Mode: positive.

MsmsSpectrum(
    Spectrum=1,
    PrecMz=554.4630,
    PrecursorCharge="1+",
    data=[(537.437,4,"C29H61O8+ (loss of NH3)"),(287.258,5,"C17H35O3+"),(233.175,9,"C12H25O4+"),(229.217,18,"C14H29O2+"),(175.133,15,"C9H19O3+"),(171.175,20,"C11H23O+"),(117.091,100,"C6H13O2+"),(115.076,6,"C6H11O2+"),(113.133,39,"C8H17+"),(111.117,10,"C8H15+"),(101.096,19,"C6H13O+"),(99.081,4,"C6H11O+"),(97.101,18,"C7H13+"),(83.086,12,"C6H11+")]
)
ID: Ion C29H64NO8+, likely [M+NH4]+ of C29H60O8; structure open. Class: Organooxygen compounds. Observed at 683 s.
Chance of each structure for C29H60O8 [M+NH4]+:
  0.14 CCCCCCCCOCC(C)OCC(C)OCC(C)OCC(C)OCC(C)OCC(C)OCC(C)O (in silico)
  0.86 something else

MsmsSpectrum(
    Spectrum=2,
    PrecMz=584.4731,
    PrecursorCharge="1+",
    data=[(287.258,8,"C17H35O3+"),(233.175,8,"C12H25O4+"),(229.216,26,"C14H29O2+"),(223.154,5,"C10H23O5+"),(205.144,6,"C10H21O4+"),(175.133,9,"C9H19O3+"),(171.174,23,"C11H23O+"),(159.138,6,"C9H19O2+"),(153.164,5,"C11H21+"),(147.102,13,"C7H15O3+"),(133.086,5),(119.107,5,"C6H15O2+"),(117.091,100,"C6H13O2+"),(115.075,8,"C6H11O2+"),(113.133,46,"C8H17+"),(111.117,12,"C8H15+"),(103.075,4,"C5H11O2+"),(101.096,24,"C6H13O+"),(101.060,5,"C5H9O2+"),(99.080,5,"C6H11O+"),(97.101,23,"C7H13+"),(89.060,45,"C4H9O2+"),(87.044,4,"C4H7O2+"),(85.101,6,"C6H13+"),(83.086,13,"C6H11+")]
)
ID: Ion C30H66NO9+, likely [M+NH4]+ of C30H62O9; structure open. Class: Organooxygen compounds. Observed at 668 s.
Chance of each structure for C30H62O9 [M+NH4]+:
  0.14 CCCCCCCCOCC(C)OCC(C)OCC(C)OCC(C)OCC(C)OCC(C)OCCOCCO (in silico)
  0.86 something else

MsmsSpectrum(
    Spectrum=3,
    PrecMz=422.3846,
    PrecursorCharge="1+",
    data=[(405.358,18,"C23H49O5+ (loss of NH3)"),(223.155,7,"C10H23O5+"),(195.123,44,"C8H19O5+"),(177.113,6),(151.097,6,"C6H15O4+"),(147.102,7,"C7H15O3+"),(133.086,36),(107.070,10,"C4H11O3+"),(103.076,8,"C5H11O2+"),(99.117,4,"C7H15+"),(89.060,100),(87.044,4,"C4H7O2+"),(85.101,27,"C6H13+")]
)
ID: Ion C23H52NO5+, likely [M+NH4]+ of C23H48O5; structure open. Class: Organooxygen compounds. Observed at 688 s.
Chance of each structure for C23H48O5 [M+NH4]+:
  0.52 2-[2-[2-(2-pentadecoxyethoxy)ethoxy]ethoxy]ethanol, CCCCCCCCCCCCCCCOCCOCCOCCOCCO
  0.48 something else

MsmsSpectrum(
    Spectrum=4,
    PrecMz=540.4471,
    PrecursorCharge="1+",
    data=[(523.421,6,"C28H59O8+ (loss of NH3)"),(287.258,6,"C17H35O3+"),(237.170,6,"C11H25O5+"),(233.175,7,"C12H25O4+"),(229.217,21,"C14H29O2+"),(219.159,4,"C11H23O4+"),(175.133,10,"C9H19O3+"),(171.174,20,"C11H23O+"),(161.117,6,"C8H17O3+"),(153.164,5,"C11H21+"),(119.107,4,"C6H15O2+"),(117.091,100,"C6H13O2+"),(115.076,9,"C6H11O2+"),(113.133,42,"C8H17+"),(111.117,12,"C8H15+"),(103.075,12,"C5H11O2+"),(101.096,18,"C6H13O+"),(99.081,4,"C6H11O+"),(97.101,21,"C7H13+"),(83.086,12,"C6H11+")]
)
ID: Ion C28H62NO8+, likely [M+NH4]+ of C28H58O8; structure open. Observed at 670 s.

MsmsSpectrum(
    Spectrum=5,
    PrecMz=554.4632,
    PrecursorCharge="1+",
    data=[(537.437,5,"C29H61O8+ (loss of NH3)"),(327.202,21,"C14H31O8+"),(177.112,18),(171.174,4),(133.086,67),(117.091,25,"C6H13O2+"),(113.133,9,"C8H17+"),(101.096,5),(97.101,6,"C7H13+"),(89.060,100),(87.044,4,"C4H7O2+"),(85.101,14,"C6H13+"),(83.086,4,"C6H11+")]
)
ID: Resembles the [M+NH4]+ spectrum of Polidocanol (CCCCCCCCCCCCOCCOCCOCCOCCOCCOCCOCCOCCOCCO, m/z 600.4681); the precursor differs by -CH2O2. (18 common, 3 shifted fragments) Formula C29H60O8, [M+NH4]+. The scaffold is a hypothesis. Observed at 689 s.

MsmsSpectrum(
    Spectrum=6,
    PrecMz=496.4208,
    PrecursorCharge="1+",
    data=[(479.394,10,"C26H55O7+ (loss of NH3)"),(287.259,5),(283.175,11,"C12H27O7+"),(251.186,5,"C12H27O5+"),(233.175,8,"C12H25O4+"),(229.217,17,"C14H29O2+"),(175.133,15,"C9H19O3+"),(171.174,19,"C11H23O+"),(133.086,15),(117.091,100,"C6H13O2+"),(115.075,5,"C6H11O2+"),(113.133,33,"C8H17+"),(111.117,9,"C8H15+"),(101.096,17,"C6H13O+"),(99.080,5,"C6H11O+"),(97.101,19,"C7H13+"),(89.060,25),(85.101,16,"C6H13+"),(83.086,12,"C6H11+")]
)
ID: Ion C26H58NO7+, likely [M+NH4]+ of C26H54O7; structure open. Class: Organooxygen compounds. Observed at 674 s.
Chance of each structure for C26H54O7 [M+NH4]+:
  0.14 CCCCCCCCOCC(C)OCC(C)OCC(C)OCC(C)OCC(C)OCC(C)O (in silico)
  0.07 CCCCCCCCOC(C)COC(C)COC(C)COC(C)COC(C)COC(C)CO
  0.79 something else

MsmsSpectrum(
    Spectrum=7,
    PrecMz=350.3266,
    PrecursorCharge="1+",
    data=[(151.096,100,"C6H15O4+"),(133.086,14),(107.070,5,"C4H11O3+"),(89.060,82),(85.101,13,"C6H13+")]
)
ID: Ion C19H44NO4+, likely [M+NH4]+ of C19H40O4; structure open. Class: Organooxygen compounds. Observed at 665 s.
Chance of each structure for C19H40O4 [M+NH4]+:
  0.50 2-[2-(2-tridecoxyethoxy)ethoxy]ethanol, CCCCCCCCCCCCCOCCOCCOCCO
  0.09 2-[2-(2-tridecan-2-yloxyethoxy)ethoxy]ethanol, CCCCCCCCCCCC(C)OCCOCCOCCO
  0.41 something else

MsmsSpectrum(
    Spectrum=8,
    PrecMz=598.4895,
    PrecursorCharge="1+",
    data=[(287.258,7,"C17H35O3+"),(233.175,8,"C12H25O4+"),(229.217,21,"C14H29O2+"),(175.133,12,"C9H19O3+"),(171.175,22,"C11H23O+"),(161.117,5,"C8H17O3+"),(159.138,5,"C9H19O2+"),(153.164,5,"C11H21+"),(119.107,4,"C6H15O2+"),(117.091,100,"C6H13O2+"),(115.076,10,"C6H11O2+"),(113.133,43,"C8H17+"),(111.117,11,"C8H15+"),(103.075,11,"C5H11O2+"),(101.096,21,"C6H13O+"),(99.081,5,"C6H11O+"),(97.101,20,"C7H13+"),(83.086,12,"C6H11+")]
)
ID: Ion C31H68NO9+, likely [M+NH4]+ of C31H64O9; structure open. Class: Organooxygen compounds. Observed at 681 s.

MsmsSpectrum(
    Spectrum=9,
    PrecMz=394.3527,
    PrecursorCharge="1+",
    data=[(377.327,18,"C21H45O5+ (loss of NH3)"),(195.123,88,"C8H19O5+"),(177.112,11),(151.097,10,"C6H15O4+"),(133.086,54),(117.091,7,"C6H13O2+"),(107.070,8,"C4H11O3+"),(99.117,4,"C7H15+"),(89.060,100),(85.101,35,"C6H13+")]
)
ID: Ion C21H48NO5+, likely [M+NH4]+ of C21H44O5; structure open. Class: Organooxygen compounds. Observed at 668 s.
Chance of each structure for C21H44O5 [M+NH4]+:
  0.13 2-[2-[2-(2-tridecoxyethoxy)ethoxy]ethoxy]ethanol, CCCCCCCCCCCCCOCCOCCOCCOCCO
  0.06 2-[2-[2-(2-tridecan-7-yloxyethoxy)ethoxy]ethoxy]ethanol, CCCCCCC(CCCCCC)OCCOCCOCCOCCO
  0.04 CCCCCCCCCCCC(C)OCCOCCOCCOCCO (in silico)
  0.77 something else

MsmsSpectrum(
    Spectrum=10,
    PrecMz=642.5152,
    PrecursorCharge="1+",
    data=[(642.511,14,"precursor"),(277.217,13,"C18H29O2+"),(233.174,7,"C12H25O4+"),(185.132,8,"C14H17+"),(177.113,24,"C8H17O4+"),(175.133,7,"C9H19O3+"),(167.107,7,"C10H15O2+"),(159.138,28,"C9H19O2+"),(159.117,7,"C12H15+"),(149.096,8,"C10H13O+"),(147.117,9,"C11H15+"),(137.096,11,"C9H13O+"),(135.117,9,"C10H15+"),(133.086,64),(125.096,11,"C8H13O+"),(123.081,8,"C8H11O+"),(121.102,10,"C9H13+"),(121.065,9,"C8H9O+"),(119.086,13,"C9H11+"),(117.091,77,"C6H13O2+"),(115.075,7,"C6H11O2+"),(111.081,8,"C7H11O+"),(109.101,16,"C8H13+"),(109.065,7,"C7H9O+"),(107.085,16,"C8H11+"),(101.096,64,"C6H13O+"),(99.117,7,"C7H15+"),(99.080,15,"C6H11O+"),(97.101,10,"C7H13+"),(95.086,20,"C7H11+"),(93.070,10,"C7H9+"),(89.060,100,"C4H9O2+"),(87.044,11,"C4H7O2+"),(85.101,66,"C6H13+"),(83.086,27,"C6H11+"),(81.070,12,"C6H9+")]
)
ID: Ion C33H72NO10+, likely [M+NH4]+ of C33H68O10; structure open. Observed at 684 s.

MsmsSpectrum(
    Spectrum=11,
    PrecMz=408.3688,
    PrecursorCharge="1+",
    data=[(391.342,23,"C22H47O5+ (loss of NH3)"),(195.123,61,"C8H19O5+"),(177.112,10),(151.097,8,"C6H15O4+"),(133.086,47),(117.091,7,"C6H13O2+"),(107.070,7,"C4H11O3+"),(89.060,100),(85.101,37,"C6H13+")]
)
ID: Ion C22H50NO5+, likely [M+NH4]+ of C22H46O5; structure open. Class: Organooxygen compounds. Observed at 681 s.
Chance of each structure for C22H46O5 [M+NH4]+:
  0.56 2-[2-[2-(2-tetradecoxyethoxy)ethoxy]ethoxy]ethanol, CCCCCCCCCCCCCCOCCOCCOCCOCCO
  0.44 something else

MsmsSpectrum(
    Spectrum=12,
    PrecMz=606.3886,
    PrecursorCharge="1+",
    data=[(526.432,10),(509.405,30,"C27H57O8+ (loss of H3NO3S)"),(327.202,39,"C14H31O8+"),(283.175,4,"C12H27O7+"),(239.149,4,"C10H23O6+"),(183.211,4,"C13H27+"),(177.112,22,"C8H17O4+"),(133.086,76),(89.060,100,"C4H9O2+"),(85.101,10,"C6H13+")]
)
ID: Ion C27H60NO11S+, likely [M+NH4]+ of C27H56O11S; structure open. Class: Organic sulfuric acids and derivatives. Observed at 684 s.
Chance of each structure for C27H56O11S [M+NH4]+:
  0.47 CCCCCCCCCCCCCOCCOCCOCCOCCOCCOCCOCCOS(=O)(=O)O
  0.53 something else

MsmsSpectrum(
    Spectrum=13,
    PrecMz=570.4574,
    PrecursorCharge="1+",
    data=[(553.431,4,"C29H61O9+ (loss of NH3)"),(371.228,15,"C16H35O9+"),(177.112,21,"C8H17O4+"),(133.086,68),(89.060,100,"C4H9O2+"),(87.044,5,"C4H7O2+"),(85.101,11,"C6H13+")]
)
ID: Level 3: related to the [M+NH4]+ ion of Polidocanol, CCCCCCCCCCCCOCCOCCOCCOCCOCCOCCOCCOCCOCCO, with -CH2O (-30.0106 Da). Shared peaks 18, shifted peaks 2. That gives C29H60O9 ([M+NH4]+). The link is tentative. Observed at 664 s.

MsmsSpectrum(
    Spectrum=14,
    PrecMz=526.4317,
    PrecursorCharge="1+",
    data=[(509.406,6,"C27H57O8+ (loss of NH3)"),(327.202,23,"C14H31O8+"),(283.175,4,"C12H27O7+"),(239.150,4,"C10H23O6+"),(177.112,19),(175.097,5,"C8H15O4+"),(133.086,69),(89.060,100),(87.044,19,"C4H7O2+"),(85.101,14,"C6H13+"),(81.070,7,"C6H9+")]
)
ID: Ion C27H60NO8+, likely [M+NH4]+ of C27H56O8; structure open. Class: Organooxygen compounds. Observed at 683 s.
Chance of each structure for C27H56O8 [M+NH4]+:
  0.19 CCCCCCCCCCCCCOCCOCCOCCOCCOCCOCCOCCO
  0.10 CCCCCCCCCCCC(C)OCCOCCOCCOCCOCCOCCOCCO (in silico)
  0.71 something else

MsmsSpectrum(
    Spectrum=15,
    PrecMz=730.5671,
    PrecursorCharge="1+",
    data=[(231.196,10,"C13H27O3+"),(175.133,7,"C9H19O3+"),(173.154,100,"C10H21O2+"),(117.091,40,"C6H13O2+"),(115.112,65,"C7H15O+"),(101.096,10,"C6H13O+"),(97.101,4,"C7H13+")]
)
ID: Ion C37H80NO12+, likely [M+NH4]+ of C37H76O12; structure open. Class: Organooxygen compounds. Observed at 665 s.
Chance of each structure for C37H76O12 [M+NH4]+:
  0.38 CCCCOCC(C)OCC(C)OCC(C)OCC(C)OCC(C)OCC(C)OCC(C)OCC(C)OCC(C)OCC(C)OCC(C)O
  0.13 CCCCOC(C)COC(C)COC(C)COC(C)COC(C)COC(C)COC(C)COC(C)COC(C)COC(C)COC(C)CO
  0.03 CCCCOCCCOCCCOCCCOCCCOCCCOCCCOCCCOCCCOCCCOCCCOCCCO
  0.46 something else

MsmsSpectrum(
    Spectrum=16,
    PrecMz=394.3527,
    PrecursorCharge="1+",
    data=[(377.327,8,"C21H45O5+ (loss of NH3)"),(195.123,100,"C8H19O5+"),(177.112,11),(151.097,10,"C6H15O4+"),(133.086,53),(107.070,9,"C4H11O3+"),(89.060,96),(85.101,17,"C6H13+")]
)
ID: Ion C21H48NO5+, likely [M+NH4]+ of C21H44O5; structure open. Observed at 662 s.
Chance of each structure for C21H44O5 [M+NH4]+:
  0.13 2-[2-[2-(2-tridecoxyethoxy)ethoxy]ethoxy]ethanol, CCCCCCCCCCCCCOCCOCCOCCOCCO
  0.06 2-[2-[2-(2-tridecan-7-yloxyethoxy)ethoxy]ethoxy]ethanol, CCCCCCC(CCCCCC)OCCOCCOCCOCCO
  0.04 CCCCCCCCCCCC(C)OCCOCCOCCOCCO (in silico)
  0.77 something else

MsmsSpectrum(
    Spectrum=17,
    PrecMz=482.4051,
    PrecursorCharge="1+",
    data=[(465.379,18,"C25H53O7+ (loss of NH3)"),(287.258,6),(283.175,7,"C12H27O7+"),(237.170,6,"C11H25O5+"),(233.175,4,"C12H25O4+"),(229.216,22,"C14H29O2+"),(219.159,6,"C11H23O4+"),(175.133,9,"C9H19O3+"),(171.174,23,"C11H23O+"),(161.117,9,"C8H17O3+"),(153.164,5,"C11H21+"),(133.086,13),(119.107,5,"C6H15O2+"),(117.091,100,"C6H13O2+"),(115.075,7,"C6H11O2+"),(113.132,46,"C8H17+"),(111.117,13,"C8H15+"),(103.075,16,"C5H11O2+"),(101.096,18,"C6H13O+"),(101.060,4,"C5H9O2+"),(97.101,23,"C7H13+"),(89.060,19),(85.101,6,"C6H13+"),(83.086,13,"C6H11+")]
)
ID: Ion C25H56NO7+, likely [M+NH4]+ of C25H52O7; structure open. Observed at 660 s.
Chance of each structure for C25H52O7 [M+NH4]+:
  0.09 CCCCCCCCCCCCCOCCOCCOCCOCCOCCOCCO
  0.03 CCCCCCCCCCOCC(C)OCC(C)OCC(C)OCCOCCOCCO (in silico)
  0.88 something else

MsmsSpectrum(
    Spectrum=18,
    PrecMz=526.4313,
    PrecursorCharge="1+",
    data=[(509.405,6,"C27H57O8+ (loss of NH3)"),(327.202,25,"C14H31O8+"),(283.175,4,"C12H27O7+"),(239.149,4,"C10H23O6+"),(177.112,20),(133.086,74),(89.060,100),(85.101,11,"C6H13+")]
)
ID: Ion C27H60NO8+, likely [M+NH4]+ of C27H56O8; structure open. Class: Organooxygen compounds. Observed at 665 s.
Chance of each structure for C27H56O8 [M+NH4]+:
  0.19 CCCCCCCCCCCCCOCCOCCOCCOCCOCCOCCOCCO
  0.10 CCCCCCCCCCCC(C)OCCOCCOCCOCCOCCOCCOCCO (in silico)
  0.71 something else

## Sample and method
Source given for the study: environmental samples
Acquired on: Q Exactive
Sample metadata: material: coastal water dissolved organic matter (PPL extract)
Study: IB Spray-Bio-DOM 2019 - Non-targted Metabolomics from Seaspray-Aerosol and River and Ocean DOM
